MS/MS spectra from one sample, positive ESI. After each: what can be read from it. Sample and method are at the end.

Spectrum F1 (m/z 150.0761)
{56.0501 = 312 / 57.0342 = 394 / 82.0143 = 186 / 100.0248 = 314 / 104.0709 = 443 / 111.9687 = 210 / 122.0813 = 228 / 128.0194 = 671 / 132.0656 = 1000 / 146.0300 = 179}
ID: Likely formula C5H11NO4 ([M+H]+, ion C5H12NO4+). Confidence 0.94. Elutes at 6.8 min.
Peak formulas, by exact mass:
132.0656 = C5H10NO3+
122.0813 = C4H12NO3+
104.0709 = C4H10NO2+
57.0342 = C3H5O+
56.0501 = C3H6N+

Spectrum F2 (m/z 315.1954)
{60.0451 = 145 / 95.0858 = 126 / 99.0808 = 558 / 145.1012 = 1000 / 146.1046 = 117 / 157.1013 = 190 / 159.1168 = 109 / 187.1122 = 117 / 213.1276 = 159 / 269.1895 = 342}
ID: The ion is C20H27O3+. Confidence 0.99. Elutes at 7.5 min.
Peak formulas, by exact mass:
269.1895 = C19H25O+
213.1276 = C15H17O+
187.1122 = C13H15O+
159.1168 = C12H15+
157.1013 = C12H13+
145.1012 = C11H13+
99.0808 = C6H11O+
95.0858 = C7H11+

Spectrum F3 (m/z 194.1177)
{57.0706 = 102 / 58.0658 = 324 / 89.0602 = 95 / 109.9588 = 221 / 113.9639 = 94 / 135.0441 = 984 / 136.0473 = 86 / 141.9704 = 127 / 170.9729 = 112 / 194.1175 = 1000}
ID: The ion is C11H16NO2+. Confidence 0.96. Elutes at 7.1 min.
Peak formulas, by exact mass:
194.1175 = precursor
135.0441 = C8H7O2+
58.0658 = C3H8N+
57.0706 = C4H9+

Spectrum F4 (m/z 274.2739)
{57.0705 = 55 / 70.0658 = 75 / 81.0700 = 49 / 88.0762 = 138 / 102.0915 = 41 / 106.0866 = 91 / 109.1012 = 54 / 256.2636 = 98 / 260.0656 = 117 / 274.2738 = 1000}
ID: The ion is C16H36NO2+. Confidence 1.00. Elutes at 7.1 min.
Peak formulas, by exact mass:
274.2738 = precursor
256.2636 = C16H34NO+
109.1012 = C8H13+
81.0700 = C6H9+
57.0705 = C4H9+

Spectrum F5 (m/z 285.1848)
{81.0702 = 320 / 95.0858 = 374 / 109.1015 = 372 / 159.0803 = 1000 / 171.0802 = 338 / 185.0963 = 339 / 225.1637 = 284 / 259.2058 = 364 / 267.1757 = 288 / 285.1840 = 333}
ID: The ion is C19H25O2+. Confidence 1.00. Elutes at 7.6 min.
Peak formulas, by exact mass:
285.1840 = precursor
225.1637 = C17H21+
185.0963 = C13H13O+
171.0802 = C12H11O+
159.0803 = C11H11O+
109.1015 = C8H13+
95.0858 = C7H11+
81.0702 = C6H9+

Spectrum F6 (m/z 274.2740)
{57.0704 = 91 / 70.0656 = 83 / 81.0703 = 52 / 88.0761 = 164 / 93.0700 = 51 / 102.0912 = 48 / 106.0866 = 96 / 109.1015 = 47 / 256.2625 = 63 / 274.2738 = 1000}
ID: The ion is C16H36NO2+. Confidence 1.00. Elutes at 7.3 min.
Peak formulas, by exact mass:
274.2738 = precursor
109.1015 = C8H13+
93.0700 = C7H9+
81.0703 = C6H9+
57.0704 = C4H9+

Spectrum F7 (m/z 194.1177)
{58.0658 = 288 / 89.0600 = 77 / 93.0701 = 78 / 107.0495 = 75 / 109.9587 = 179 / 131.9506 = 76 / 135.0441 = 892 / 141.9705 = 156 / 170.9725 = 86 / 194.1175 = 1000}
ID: The ion is C11H16NO2+. Confidence 0.96. Elutes at 7.5 min.
Peak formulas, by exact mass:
194.1175 = precursor
135.0441 = C8H7O2+
107.0495 = C7H7O+
93.0701 = C7H9+
58.0658 = C3H8N+

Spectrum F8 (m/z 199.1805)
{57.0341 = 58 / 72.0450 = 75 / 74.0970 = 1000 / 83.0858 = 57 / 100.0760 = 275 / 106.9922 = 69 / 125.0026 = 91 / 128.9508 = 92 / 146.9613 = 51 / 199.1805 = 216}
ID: Likely formula C11H22N2O ([M+H]+, ion C11H23N2O+). Confidence 0.96. Elutes at 7.2 min.
Possible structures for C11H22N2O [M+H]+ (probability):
3-cyclohexyl-1,1-diethylurea, CCN(CC)C(=O)NC1CCCCC1 (0.45)
none of these (0.55)
Peak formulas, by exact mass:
199.1805 = precursor
100.0760 = C5H10NO+
83.0858 = C6H11+
74.0970 = C4H12N+
72.0450 = C3H6NO+
57.0341 = C3H5O+

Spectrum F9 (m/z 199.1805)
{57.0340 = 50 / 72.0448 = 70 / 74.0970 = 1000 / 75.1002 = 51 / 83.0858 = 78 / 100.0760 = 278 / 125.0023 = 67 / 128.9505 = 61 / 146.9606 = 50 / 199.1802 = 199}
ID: Likely formula C11H22N2O ([M+H]+, ion C11H23N2O+). Confidence 0.98. Elutes at 6.9 min.
Possible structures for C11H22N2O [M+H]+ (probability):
3-cyclohexyl-1,1-diethylurea, CCN(CC)C(=O)NC1CCCCC1 (0.45)
none of these (0.55)
Peak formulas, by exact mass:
199.1802 = precursor
100.0760 = C5H10NO+
83.0858 = C6H11+
74.0970 = C4H12N+
72.0448 = C3H6NO+
57.0340 = C3H5O+

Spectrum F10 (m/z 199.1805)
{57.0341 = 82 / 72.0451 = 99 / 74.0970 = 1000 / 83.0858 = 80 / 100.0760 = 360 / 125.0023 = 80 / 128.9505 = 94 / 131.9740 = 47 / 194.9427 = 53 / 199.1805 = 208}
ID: Likely formula C11H22N2O ([M+H]+, ion C11H23N2O+). Confidence 0.97. Elutes at 7.0 min.
Possible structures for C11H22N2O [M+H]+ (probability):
3-cyclohexyl-1,1-diethylurea, CCN(CC)C(=O)NC1CCCCC1 (0.45)
none of these (0.55)
Peak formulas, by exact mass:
199.1805 = precursor
100.0760 = C5H10NO+
83.0858 = C6H11+
74.0970 = C4H12N+
72.0451 = C3H6NO+
57.0341 = C3H5O+

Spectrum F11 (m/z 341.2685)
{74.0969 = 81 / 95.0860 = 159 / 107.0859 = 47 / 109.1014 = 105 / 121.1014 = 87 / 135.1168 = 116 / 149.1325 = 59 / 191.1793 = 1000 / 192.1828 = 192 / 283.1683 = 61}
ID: Likely formula C20H36O4 ([M+H]+, ion C20H37O4+). Confidence 0.94. Elutes at 7.6 min.
Peak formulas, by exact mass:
191.1793 = C14H23+
149.1325 = C11H17+
109.1014 = C8H13+
107.0859 = C8H11+
95.0860 = C7H11+

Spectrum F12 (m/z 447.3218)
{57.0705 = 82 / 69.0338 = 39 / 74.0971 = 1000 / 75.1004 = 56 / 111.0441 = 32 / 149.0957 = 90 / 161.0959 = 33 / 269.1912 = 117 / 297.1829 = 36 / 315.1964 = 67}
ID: Unassigned. Elutes at 7.5 min.

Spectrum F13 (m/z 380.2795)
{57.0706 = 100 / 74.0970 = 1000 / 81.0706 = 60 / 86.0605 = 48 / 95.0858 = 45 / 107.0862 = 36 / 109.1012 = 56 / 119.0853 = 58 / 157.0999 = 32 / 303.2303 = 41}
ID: The ion is C22H38NO4+. Confidence 0.99. Elutes at 7.4 min.
Peak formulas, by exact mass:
119.0853 = C9H11+
109.1012 = C8H13+
95.0858 = C7H11+
86.0605 = C4H8NO+
81.0706 = C6H9+
74.0970 = C4H12N+
57.0706 = C4H9+

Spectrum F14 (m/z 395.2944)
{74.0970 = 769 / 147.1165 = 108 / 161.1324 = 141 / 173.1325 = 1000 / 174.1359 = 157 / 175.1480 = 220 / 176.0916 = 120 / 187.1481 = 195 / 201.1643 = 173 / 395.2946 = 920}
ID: The ion is C27H39O2+. Confidence 0.95. Elutes at 7.5 min.
Peak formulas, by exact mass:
395.2946 = precursor
201.1643 = C15H21+
187.1481 = C14H19+
175.1480 = C13H19+
173.1325 = C13H17+
161.1324 = C12H17+
147.1165 = C11H15+

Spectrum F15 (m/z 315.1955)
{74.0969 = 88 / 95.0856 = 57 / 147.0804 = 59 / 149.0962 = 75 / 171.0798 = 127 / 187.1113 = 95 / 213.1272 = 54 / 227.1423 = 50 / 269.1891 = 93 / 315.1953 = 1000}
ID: The ion is C20H27O3+. Confidence 0.99. Elutes at 7.0 min.
Possible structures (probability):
CC(C)c1ccc2c(c1)C(=O)CC1C(C)(C(=O)O)CCCC21C as [M+H]+ (0.22)
12-Oxograndiflorenic acid, C=C1CC23CCC4C(C)(C(=O)O)CCCC4(C)C2=CC(=O)C1C3 as [M+H]+ (0.20)
CC(C)c1ccc2c(c1)C(OO)CC1C(C)(C(=O)O)CCCC21C as [M+H-H2O]+ (0.08)
CC(C)(O)c1ccc2c(c1)C(O)CC1C(C)(C(=O)O)CCCC21C as [M+H-H2O]+ (0.07)
none of these (0.43)
Peak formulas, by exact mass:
315.1953 = precursor
227.1423 = C16H19O+
213.1272 = C15H17O+
187.1113 = C13H15O+
171.0798 = C12H11O+
149.0962 = C10H13O+
147.0804 = C10H11O+
95.0856 = C7H11+

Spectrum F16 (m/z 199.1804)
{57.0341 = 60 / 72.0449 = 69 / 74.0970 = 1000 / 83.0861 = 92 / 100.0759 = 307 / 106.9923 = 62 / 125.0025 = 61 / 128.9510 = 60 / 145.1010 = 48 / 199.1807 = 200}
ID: Likely formula C11H22N2O ([M+H]+, ion C11H23N2O+). Confidence 0.96. Elutes at 7.3 min.
Possible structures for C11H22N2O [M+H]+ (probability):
3-cyclohexyl-1,1-diethylurea, CCN(CC)C(=O)NC1CCCCC1 (0.45)
none of these (0.55)
Peak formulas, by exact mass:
199.1807 = precursor
100.0759 = C5H10NO+
83.0861 = C6H11+
74.0970 = C4H12N+
72.0449 = C3H6NO+
57.0341 = C3H5O+

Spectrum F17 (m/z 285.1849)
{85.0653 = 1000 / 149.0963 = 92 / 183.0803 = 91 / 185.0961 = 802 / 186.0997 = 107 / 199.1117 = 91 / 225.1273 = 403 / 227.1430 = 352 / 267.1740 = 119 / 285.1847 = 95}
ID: The ion is C19H25O2+. Confidence 0.99. Elutes at 7.3 min.
Peak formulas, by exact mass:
285.1847 = precursor
267.1740 = C19H23O+
227.1430 = C16H19O+
225.1273 = C16H17O+
199.1117 = C14H15O+
185.0961 = C13H13O+
183.0803 = C13H11O+
149.0963 = C10H13O+
85.0653 = C5H9O+

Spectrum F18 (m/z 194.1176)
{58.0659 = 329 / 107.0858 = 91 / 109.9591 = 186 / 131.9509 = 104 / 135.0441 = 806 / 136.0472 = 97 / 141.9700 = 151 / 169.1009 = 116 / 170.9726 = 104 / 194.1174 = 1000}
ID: The ion is C11H16NO2+. Confidence 0.96. Elutes at 7.4 min.
Peak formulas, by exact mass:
194.1174 = precursor
135.0441 = C8H7O2+
107.0858 = C8H11+
58.0659 = C3H8N+

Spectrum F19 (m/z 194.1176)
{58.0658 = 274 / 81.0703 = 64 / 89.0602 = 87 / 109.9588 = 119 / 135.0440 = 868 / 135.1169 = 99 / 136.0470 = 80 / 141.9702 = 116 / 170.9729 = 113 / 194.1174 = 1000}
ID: The ion is C11H16NO2+. Confidence 0.96. Elutes at 7.0 min.
Peak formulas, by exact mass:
194.1174 = precursor
135.0440 = C8H7O2+
81.0703 = C6H9+
58.0658 = C3H8N+

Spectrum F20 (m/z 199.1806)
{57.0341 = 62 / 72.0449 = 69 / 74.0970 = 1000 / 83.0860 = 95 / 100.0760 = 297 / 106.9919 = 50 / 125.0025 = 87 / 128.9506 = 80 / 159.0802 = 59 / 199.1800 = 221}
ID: Likely formula C11H22N2O ([M+H]+, ion C11H23N2O+). Class: Organic carbonic acids and derivatives. Confidence 0.97. Elutes at 7.1 min.
Possible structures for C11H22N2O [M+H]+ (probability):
3-cyclohexyl-1,1-diethylurea, CCN(CC)C(=O)NC1CCCCC1 (0.45)
none of these (0.55)
Peak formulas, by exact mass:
199.1800 = precursor
100.0760 = C5H10NO+
83.0860 = C6H11+
74.0970 = C4H12N+
72.0449 = C3H6NO+
57.0341 = C3H5O+

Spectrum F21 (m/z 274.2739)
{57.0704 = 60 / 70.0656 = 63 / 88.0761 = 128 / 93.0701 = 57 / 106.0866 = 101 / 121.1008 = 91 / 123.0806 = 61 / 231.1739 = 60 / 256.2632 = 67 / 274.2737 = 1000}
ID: The ion is C16H36NO2+. Confidence 1.00. Elutes at 7.2 min.
Peak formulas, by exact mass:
274.2737 = precursor
256.2632 = C16H34NO+
93.0701 = C7H9+
57.0704 = C4H9+

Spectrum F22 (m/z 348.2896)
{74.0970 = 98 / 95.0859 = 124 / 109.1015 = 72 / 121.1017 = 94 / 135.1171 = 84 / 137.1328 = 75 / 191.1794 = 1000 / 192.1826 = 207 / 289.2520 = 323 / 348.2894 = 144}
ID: The ion is C22H38NO2+. Confidence 0.96. Elutes at 7.4 min.
Peak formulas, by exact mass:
348.2894 = precursor
289.2520 = C20H33O+
191.1794 = C14H23+
137.1328 = C10H17+
109.1015 = C8H13+
95.0859 = C7H11+
74.0970 = C4H12N+

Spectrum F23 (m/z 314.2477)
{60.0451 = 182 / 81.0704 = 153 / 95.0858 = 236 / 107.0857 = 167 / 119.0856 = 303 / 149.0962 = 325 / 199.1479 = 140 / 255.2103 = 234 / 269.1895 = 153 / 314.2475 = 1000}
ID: The ion is C21H32NO+. Confidence 0.96. Elutes at 7.3 min.
Peak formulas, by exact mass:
314.2475 = precursor
269.1895 = C19H25O+
255.2103 = C19H27+
199.1479 = C15H19+
149.0962 = C10H13O+
119.0856 = C9H11+
107.0857 = C8H11+
95.0858 = C7H11+
81.0704 = C6H9+
60.0451 = C2H6NO+

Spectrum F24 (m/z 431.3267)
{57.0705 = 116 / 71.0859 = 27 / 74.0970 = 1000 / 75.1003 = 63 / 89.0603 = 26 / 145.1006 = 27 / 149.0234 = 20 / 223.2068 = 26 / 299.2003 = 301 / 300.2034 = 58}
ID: No confident match or formula. Elutes at 6.9 min.

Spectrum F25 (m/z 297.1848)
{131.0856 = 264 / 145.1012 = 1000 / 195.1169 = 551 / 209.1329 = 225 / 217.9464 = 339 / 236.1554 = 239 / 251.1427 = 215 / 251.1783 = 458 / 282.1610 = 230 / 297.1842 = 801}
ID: The ion is C20H25O2+. Confidence 1.00. Elutes at 7.3 min.
Peak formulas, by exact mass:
297.1842 = precursor
282.1610 = C19H22O2+•
251.1427 = C18H19O+
236.1554 = C18H20+•
209.1329 = C16H17+
195.1169 = C15H15+
145.1012 = C11H13+
131.0856 = C10H11+

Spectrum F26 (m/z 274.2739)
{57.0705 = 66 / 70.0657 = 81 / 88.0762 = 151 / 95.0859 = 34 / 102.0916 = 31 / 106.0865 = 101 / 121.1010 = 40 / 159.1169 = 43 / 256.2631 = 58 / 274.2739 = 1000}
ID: The ion is C16H36NO2+. Confidence 1.00. Elutes at 7.0 min.
Peak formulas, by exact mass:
274.2739 = precursor
256.2631 = C16H34NO+
95.0859 = C7H11+
57.0705 = C4H9+

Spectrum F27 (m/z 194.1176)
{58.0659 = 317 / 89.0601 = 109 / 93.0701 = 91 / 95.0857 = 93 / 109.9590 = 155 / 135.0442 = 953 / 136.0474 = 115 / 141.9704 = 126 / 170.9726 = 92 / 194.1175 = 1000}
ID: The ion is C11H16NO2+. Confidence 0.96. Elutes at 6.9 min.
Peak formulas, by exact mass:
194.1175 = precursor
135.0442 = C8H7O2+
95.0857 = C7H11+
93.0701 = C7H9+
58.0659 = C3H8N+

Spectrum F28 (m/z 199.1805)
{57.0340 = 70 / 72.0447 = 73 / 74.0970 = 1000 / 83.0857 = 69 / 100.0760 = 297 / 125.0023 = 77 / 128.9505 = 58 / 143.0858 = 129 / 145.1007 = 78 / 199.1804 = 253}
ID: Likely formula C11H22N2O ([M+H]+, ion C11H23N2O+). Confidence 0.90. Elutes at 7.4 min.
Possible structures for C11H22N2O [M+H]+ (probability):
3-cyclohexyl-1,1-diethylurea, CCN(CC)C(=O)NC1CCCCC1 (0.20)
none of these (0.80)
Peak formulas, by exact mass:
199.1804 = precursor
100.0760 = C5H10NO+
83.0857 = C6H11+
74.0970 = C4H12N+
72.0447 = C3H6NO+
57.0340 = C3H5O+

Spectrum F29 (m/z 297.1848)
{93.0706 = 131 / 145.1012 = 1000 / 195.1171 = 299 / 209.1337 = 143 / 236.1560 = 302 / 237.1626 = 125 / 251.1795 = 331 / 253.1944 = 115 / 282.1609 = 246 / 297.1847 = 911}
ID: The ion is C20H25O2+. Confidence 1.00. Elutes at 7.0 min.
Peak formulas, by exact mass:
297.1847 = precursor
282.1609 = C19H22O2+•
253.1944 = C19H25+
251.1795 = C19H23+
236.1560 = C18H20+•
209.1337 = C16H17+
195.1171 = C15H15+
145.1012 = C11H13+
93.0706 = C7H9+

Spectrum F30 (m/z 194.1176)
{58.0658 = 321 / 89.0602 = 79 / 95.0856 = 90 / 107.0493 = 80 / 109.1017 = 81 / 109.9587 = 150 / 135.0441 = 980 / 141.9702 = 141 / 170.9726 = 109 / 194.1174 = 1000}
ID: The ion is C11H16NO2+. Confidence 0.96. Elutes at 7.2 min.
Peak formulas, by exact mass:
194.1174 = precursor
135.0441 = C8H7O2+
109.1017 = C8H13+
107.0493 = C7H7O+
95.0856 = C7H11+
58.0658 = C3H8N+

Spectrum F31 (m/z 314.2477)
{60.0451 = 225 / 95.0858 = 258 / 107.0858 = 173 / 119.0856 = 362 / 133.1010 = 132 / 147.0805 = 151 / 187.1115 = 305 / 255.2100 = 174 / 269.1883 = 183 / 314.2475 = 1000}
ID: The ion is C21H32NO+. Confidence 0.96. Elutes at 7.2 min.
Peak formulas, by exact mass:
314.2475 = precursor
187.1115 = C13H15O+
147.0805 = C10H11O+
119.0856 = C9H11+
107.0858 = C8H11+
95.0858 = C7H11+
60.0451 = C2H6NO+

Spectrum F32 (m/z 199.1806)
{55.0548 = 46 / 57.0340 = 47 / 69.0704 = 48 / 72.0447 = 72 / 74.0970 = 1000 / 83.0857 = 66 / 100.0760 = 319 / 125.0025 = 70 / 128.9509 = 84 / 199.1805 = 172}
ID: Likely formula C11H22N2O ([M+H]+, ion C11H23N2O+). Class: Organic carbonic acids and derivatives. Confidence 0.97. Elutes at 7.5 min.
Possible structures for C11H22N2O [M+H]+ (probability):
3-cyclohexyl-1,1-diethylurea, CCN(CC)C(=O)NC1CCCCC1 (0.45)
none of these (0.55)
Peak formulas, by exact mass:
199.1805 = precursor
100.0760 = C5H10NO+
83.0857 = C6H11+
74.0970 = C4H12N+
72.0447 = C3H6NO+
69.0704 = C5H9+
57.0340 = C3H5O+
55.0548 = C4H7+

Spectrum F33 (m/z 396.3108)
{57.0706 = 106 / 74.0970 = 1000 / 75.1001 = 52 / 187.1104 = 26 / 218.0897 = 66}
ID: The ion is C23H42NO4+. Confidence 0.94. Elutes at 7.3 min.
Peak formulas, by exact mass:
74.0970 = C4H12N+
57.0706 = C4H9+

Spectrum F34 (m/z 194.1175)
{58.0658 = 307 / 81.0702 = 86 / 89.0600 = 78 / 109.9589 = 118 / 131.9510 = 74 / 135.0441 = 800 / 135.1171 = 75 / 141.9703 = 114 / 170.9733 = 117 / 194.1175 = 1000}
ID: The ion is C11H16NO2+. Confidence 0.96. Elutes at 6.8 min.
Peak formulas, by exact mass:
194.1175 = precursor
135.0441 = C8H7O2+
81.0702 = C6H9+
58.0658 = C3H8N+

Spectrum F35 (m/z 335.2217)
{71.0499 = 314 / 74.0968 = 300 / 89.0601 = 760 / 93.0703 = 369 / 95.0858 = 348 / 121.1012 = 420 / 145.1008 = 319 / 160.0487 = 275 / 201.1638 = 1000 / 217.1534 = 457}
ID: Likely formula C20H30O4 ([M+H]+, ion C20H31O4+). Confidence 0.92. Elutes at 7.5 min.
Peak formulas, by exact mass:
201.1638 = C15H21+
145.1008 = C11H13+
95.0858 = C7H11+
93.0703 = C7H9+
71.0499 = C4H7O+

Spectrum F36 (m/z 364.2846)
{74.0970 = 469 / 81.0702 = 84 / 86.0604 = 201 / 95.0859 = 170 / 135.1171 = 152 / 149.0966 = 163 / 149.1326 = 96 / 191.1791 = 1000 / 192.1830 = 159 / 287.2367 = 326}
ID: The ion is C22H38NO3+. Confidence 1.00. Elutes at 7.1 min.
Peak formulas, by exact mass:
287.2367 = C20H31O+
191.1791 = C14H23+
149.1326 = C11H17+
149.0966 = C10H13O+
95.0859 = C7H11+
81.0702 = C6H9+

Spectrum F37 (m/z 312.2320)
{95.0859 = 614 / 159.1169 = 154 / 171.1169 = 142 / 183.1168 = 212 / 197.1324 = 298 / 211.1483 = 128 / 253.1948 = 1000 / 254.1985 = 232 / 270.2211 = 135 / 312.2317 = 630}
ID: The ion is C21H30NO+. This ion alone may not settle the call. Confidence 0.98. Elutes at 6.9 min.
Peak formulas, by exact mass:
312.2317 = precursor
270.2211 = C19H28N+
253.1948 = C19H25+
211.1483 = C16H19+
197.1324 = C15H17+
183.1168 = C14H15+
171.1169 = C13H15+
159.1169 = C12H15+
95.0859 = C7H11+

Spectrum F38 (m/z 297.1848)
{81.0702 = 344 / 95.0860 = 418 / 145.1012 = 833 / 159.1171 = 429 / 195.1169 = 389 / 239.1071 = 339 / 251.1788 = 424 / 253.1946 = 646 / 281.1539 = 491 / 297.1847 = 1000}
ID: The ion is C20H25O2+. Confidence 0.99. Elutes at 7.5 min.
Peak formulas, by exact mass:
297.1847 = precursor
281.1539 = C19H21O2+
253.1946 = C19H25+
251.1788 = C19H23+
239.1071 = C16H15O2+
195.1169 = C15H15+
159.1171 = C12H15+
145.1012 = C11H13+
95.0860 = C7H11+
81.0702 = C6H9+

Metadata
Source given for the study: environmental samples
Instrument: Q Exactive HF
Preparation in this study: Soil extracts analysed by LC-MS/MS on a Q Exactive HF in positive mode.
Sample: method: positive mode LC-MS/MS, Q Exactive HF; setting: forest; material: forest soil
Project: Tuebingen Forest Soil Meta-Metabolome
Tags: Soil, Meta-Metabolome
